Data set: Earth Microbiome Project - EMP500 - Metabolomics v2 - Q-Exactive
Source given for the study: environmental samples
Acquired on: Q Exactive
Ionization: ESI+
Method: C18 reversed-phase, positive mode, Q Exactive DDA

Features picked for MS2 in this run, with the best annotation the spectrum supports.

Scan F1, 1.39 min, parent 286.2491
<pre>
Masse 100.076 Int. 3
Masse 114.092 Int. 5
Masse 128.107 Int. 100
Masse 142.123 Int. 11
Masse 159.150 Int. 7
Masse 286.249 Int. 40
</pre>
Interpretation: Ion C15H32N3O2+, likely [M+H]+ of C15H31N3O2; structure open. (p = 0.98).
Assigned peaks: 114.092: C6H12NO+; 128.107: C7H14NO+; 142.123: C8H16NO+; 159.150: C8H19N2O+; 286.249: C15H32N3O2+ (precursor)

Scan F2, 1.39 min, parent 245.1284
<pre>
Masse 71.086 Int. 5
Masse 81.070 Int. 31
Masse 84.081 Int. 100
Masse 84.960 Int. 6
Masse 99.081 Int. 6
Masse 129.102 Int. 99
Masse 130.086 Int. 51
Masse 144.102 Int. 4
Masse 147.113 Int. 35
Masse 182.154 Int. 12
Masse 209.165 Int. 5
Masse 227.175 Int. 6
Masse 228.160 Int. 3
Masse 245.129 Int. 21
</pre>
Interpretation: Ion formula C14H17N2O2+; adduct and structure open. (p = 0.97).
Assigned peaks: 71.086: C5H11+; 81.070: C6H9+; 84.081: C5H10N+; 99.081: C6H11O+; 129.102: C6H13N2O+; 130.086: C6H12NO2+; 245.129: C14H17N2O2+ (precursor)

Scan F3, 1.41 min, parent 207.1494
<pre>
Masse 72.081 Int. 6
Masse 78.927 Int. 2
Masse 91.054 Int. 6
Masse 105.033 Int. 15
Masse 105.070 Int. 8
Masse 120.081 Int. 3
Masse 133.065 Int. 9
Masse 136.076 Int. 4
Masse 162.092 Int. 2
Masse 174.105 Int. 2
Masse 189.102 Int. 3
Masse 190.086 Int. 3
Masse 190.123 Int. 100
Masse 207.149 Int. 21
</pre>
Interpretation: Ion C12H19N2O+, likely [M+H]+ of C12H18N2O; structure open. Likely class: Benzene and substituted derivatives. (p = 0.98).
Assigned peaks: 72.081: C4H10N+; 91.054: C7H7+; 105.033: C7H5O+; 105.070: C8H9+; 133.065: C9H9O+ loss of C3H10N2; 136.076: C8H10NO+ loss of C4H9N; 190.123: C12H16NO+ loss of NH3; 207.149: C12H19N2O+ (precursor)
Chance of each structure for C12H18N2O [M+H]+: N-(3-aminopropyl)-3-phenylpropanamide, NCCCNC(=O)CCc1ccccc1 (in silico): 0.06; N-(4-aminobutyl)-2-phenylacetamide, NCCCCNC(=O)Cc1ccccc1 (in silico): 0.04; something else: 0.90
